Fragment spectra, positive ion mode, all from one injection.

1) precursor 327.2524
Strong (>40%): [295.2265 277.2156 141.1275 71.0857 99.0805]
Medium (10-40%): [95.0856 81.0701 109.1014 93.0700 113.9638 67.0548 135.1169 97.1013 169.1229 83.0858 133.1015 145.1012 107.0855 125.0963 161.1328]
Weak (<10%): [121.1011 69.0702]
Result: Ion C19H35O4+, likely [M+H]+ of C19H34O4; structure open. Class: Fatty Acyls. Retention time: 5.6 min.
Structure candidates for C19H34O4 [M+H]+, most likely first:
  CCCCCC(=O)CCCC(=O)CCCCCCCC(=O)OC (in silico) 12%
  none of these 88%
Peaks:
  m/z 295.2265 C18H31O3+ (CH4O lost)
  m/z 277.2156 C18H29O2+ (CH6O2 lost)
  m/z 169.1229 C10H17O2+
  m/z 161.1328 C12H17+
  m/z 145.1012 C11H13+
  m/z 141.1275 C9H17O+
  m/z 135.1169 C10H15+
  m/z 133.1015 C10H13+
  m/z 125.0963 C8H13O+
  m/z 121.1011 C9H13+
  m/z 109.1014 C8H13+
  m/z 107.0855 C8H11+
  m/z 99.0805 C6H11O+
  m/z 97.1013 C7H13+
  m/z 95.0856 C7H11+
  m/z 93.0700 C7H9+
  m/z 83.0858 C6H11+
  m/z 81.0701 C6H9+
  m/z 71.0857 C5H11+
  m/z 69.0702 C5H9+
  m/z 67.0548 C5H7+

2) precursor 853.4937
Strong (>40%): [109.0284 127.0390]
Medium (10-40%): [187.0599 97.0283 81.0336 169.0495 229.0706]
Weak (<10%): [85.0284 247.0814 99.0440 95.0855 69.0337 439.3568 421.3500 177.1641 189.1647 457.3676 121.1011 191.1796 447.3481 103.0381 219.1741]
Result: The ion is C45H73O15+. Retention time: 5.6 min.
Peaks:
  m/z 439.3568 C30H47O2+
  m/z 247.0814 C10H15O7+
  m/z 229.0706 C10H13O6+
  m/z 187.0599 C8H11O5+
  m/z 169.0495 C8H9O4+
  m/z 127.0390 C6H7O3+
  m/z 109.0284 C6H5O2+
  m/z 99.0440 C5H7O2+
  m/z 97.0283 C5H5O2+
  m/z 95.0855 C7H11+
  m/z 85.0284 C4H5O2+
  m/z 81.0336 C5H5O+
  m/z 69.0337 C4H5O+

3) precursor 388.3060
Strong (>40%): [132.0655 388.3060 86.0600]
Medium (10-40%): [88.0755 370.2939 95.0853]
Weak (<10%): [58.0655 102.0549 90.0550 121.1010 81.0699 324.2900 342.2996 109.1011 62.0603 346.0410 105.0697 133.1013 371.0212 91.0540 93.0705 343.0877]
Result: Ion C21H42NO5+, likely [M+H]+ of C21H41NO5; structure open. Retention time: 5.6 min.
Peaks:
  m/z 388.3060 C21H42NO5+ precursor
  m/z 370.2939 C21H40NO4+ (H2O lost)
  m/z 342.2996 C20H40NO3+ (CH2O2 lost)
  m/z 324.2900 C20H38NO2+ (CH2O2 + H2O lost)
  m/z 133.1013 C10H13+
  m/z 132.0655 C5H10NO3+
  m/z 121.1010 C9H13+
  m/z 109.1011 C8H13+
  m/z 105.0697 C8H9+
  m/z 102.0549 C4H8NO2+
  m/z 95.0853 C7H11+
  m/z 93.0705 C7H9+
  m/z 91.0540 C7H7+
  m/z 90.0550 C3H8NO2+
  m/z 88.0755 C4H10NO+
  m/z 86.0600 C4H8NO+
  m/z 81.0699 C6H9+
  m/z 62.0603 C2H8NO+
  m/z 58.0655 C3H8N+

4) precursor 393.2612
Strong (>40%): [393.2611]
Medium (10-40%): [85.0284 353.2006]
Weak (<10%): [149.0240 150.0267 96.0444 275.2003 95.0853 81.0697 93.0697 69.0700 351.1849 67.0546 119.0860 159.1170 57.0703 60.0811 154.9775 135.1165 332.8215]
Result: The ion is C21H38NaO5+. Another ion of the same compound would help confirm this. Retention time: 5.6 min.
Peaks:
  m/z 393.2611 C21H38NaO5+ precursor
  m/z 275.2003 C18H27O2+
  m/z 159.1170 C12H15+
  m/z 135.1165 C10H15+
  m/z 119.0860 C9H11+
  m/z 95.0853 C7H11+
  m/z 93.0697 C7H9+
  m/z 85.0284 C4H5O2+
  m/z 81.0697 C6H9+
  m/z 69.0700 C5H9+
  m/z 67.0546 C5H7+
  m/z 57.0703 C4H9+

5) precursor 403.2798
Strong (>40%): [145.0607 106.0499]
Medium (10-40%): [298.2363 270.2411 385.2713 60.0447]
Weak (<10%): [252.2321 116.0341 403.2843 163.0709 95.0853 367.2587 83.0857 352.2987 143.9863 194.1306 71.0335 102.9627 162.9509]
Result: Ion C20H39N2O6+, likely [M+H]+ of C20H38N2O6; structure open. Class: Carboxylic acids and derivatives. Retention time: 5.6 min.
Structure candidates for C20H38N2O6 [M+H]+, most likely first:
  CC(C)CCCCCCCCCC(O)CC(=O)NCC(=O)NC(CO)C(=O)O (in silico) 12%
  CCCCCCCCCCCCC(O)CC(=O)NCC(=O)NC(CO)C(=O)O (in silico) 6%
  none of these 82%
Peaks:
  m/z 403.2843 C20H39N2O6+ precursor
  m/z 385.2713 C20H37N2O5+ (H2O lost)
  m/z 367.2587 C20H35N2O4+ (2 H2O lost)
  m/z 298.2363 C17H32NO3+
  m/z 252.2321 C16H30NO+
  m/z 163.0709 C5H11N2O4+
  m/z 145.0607 C5H9N2O3+
  m/z 116.0341 C4H6NO3+
  m/z 106.0499 C3H8NO3+
  m/z 95.0853 C7H11+
  m/z 83.0857 C6H11+
  m/z 60.0447 C2H6NO+

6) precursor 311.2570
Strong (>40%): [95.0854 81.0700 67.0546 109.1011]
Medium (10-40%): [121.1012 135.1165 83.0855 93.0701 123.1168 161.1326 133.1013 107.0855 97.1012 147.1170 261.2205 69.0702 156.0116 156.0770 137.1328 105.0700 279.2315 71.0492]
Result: The ion is C19H35O3+. Class: Fatty Acyls. Retention time: 5.6 min.
Peaks:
  m/z 279.2315 C18H31O2+ (CH4O lost)
  m/z 261.2205 C18H29O+ (CH6O2 lost)
  m/z 161.1326 C12H17+
  m/z 147.1170 C11H15+
  m/z 137.1328 C10H17+
  m/z 135.1165 C10H15+
  m/z 133.1013 C10H13+
  m/z 123.1168 C9H15+
  m/z 121.1012 C9H13+
  m/z 109.1011 C8H13+
  m/z 107.0855 C8H11+
  m/z 105.0700 C8H9+
  m/z 97.1012 C7H13+
  m/z 95.0854 C7H11+
  m/z 93.0701 C7H9+
  m/z 83.0855 C6H11+
  m/z 81.0700 C6H9+
  m/z 71.0492 C4H7O+
  m/z 69.0702 C5H9+
  m/z 67.0546 C5H7+

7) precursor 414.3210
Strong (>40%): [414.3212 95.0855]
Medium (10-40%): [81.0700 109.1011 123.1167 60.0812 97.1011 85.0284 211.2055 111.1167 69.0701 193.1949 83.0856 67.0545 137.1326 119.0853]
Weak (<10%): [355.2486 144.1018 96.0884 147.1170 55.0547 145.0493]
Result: The ion is C23H44NO5+. Retention time: 5.6 min.
Peaks:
  m/z 414.3212 C23H44NO5+ precursor
  m/z 355.2486 C20H35O5+ (C3H9N lost)
  m/z 211.2055 C14H27O+
  m/z 193.1949 C14H25+
  m/z 147.1170 C11H15+
  m/z 145.0493 C6H9O4+
  m/z 144.1018 C7H14NO2+
  m/z 137.1326 C10H17+
  m/z 123.1167 C9H15+
  m/z 119.0853 C9H11+
  m/z 111.1167 C8H15+
  m/z 109.1011 C8H13+
  m/z 97.1011 C7H13+
  m/z 95.0855 C7H11+
  m/z 85.0284 C4H5O2+
  m/z 83.0856 C6H11+
  m/z 81.0700 C6H9+
  m/z 69.0701 C5H9+
  m/z 67.0545 C5H7+
  m/z 60.0812 C3H10N+
  m/z 55.0547 C4H7+

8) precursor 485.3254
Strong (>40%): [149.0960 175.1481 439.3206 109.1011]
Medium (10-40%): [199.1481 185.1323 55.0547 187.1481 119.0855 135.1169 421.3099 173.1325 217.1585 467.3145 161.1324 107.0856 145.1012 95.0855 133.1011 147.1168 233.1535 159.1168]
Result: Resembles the [M+H-H2O]+ spectrum of Asiatic Acid (CC1CCC2(C(=O)O)CCC3(C)C(=CCC4C5(C)CC(O)C(O)C(C)(CO)C5CCC43C)C2C1C, m/z 471.3469); the precursor differs by +O -H2. Ion formula C30H45O5+. Probably CH2 oxidized to a carbonyl; the site is not known. The link is tentative. Retention time: 5.7 min.
Peaks:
  m/z 467.3145 C30H43O4+ (H2O lost)
  m/z 439.3206 C29H43O3+ (CH2O2 lost)
  m/z 421.3099 C29H41O2+ (CH2O2 + H2O lost)
  m/z 233.1535 C15H21O2+
  m/z 217.1585 C15H21O+
  m/z 199.1481 C15H19+
  m/z 187.1481 C14H19+
  m/z 175.1481 C13H19+
  m/z 173.1325 C13H17+
  m/z 161.1324 C12H17+
  m/z 159.1168 C12H15+
  m/z 149.0960 C10H13O+
  m/z 147.1168 C11H15+
  m/z 145.1012 C11H13+
  m/z 135.1169 C10H15+
  m/z 133.1011 C10H13+
  m/z 119.0855 C9H11+
  m/z 109.1011 C8H13+
  m/z 107.0856 C8H11+
  m/z 95.0855 C7H11+
  m/z 55.0547 C4H7+

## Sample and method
Organism: Mus musculus
Instrument: Q Exactive
Preparation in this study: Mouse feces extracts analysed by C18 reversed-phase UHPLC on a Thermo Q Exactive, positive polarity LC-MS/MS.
Medium: normal chow diet
Material: feces
Genotype: wild type
Data set: SEED - Fpr1
Tags: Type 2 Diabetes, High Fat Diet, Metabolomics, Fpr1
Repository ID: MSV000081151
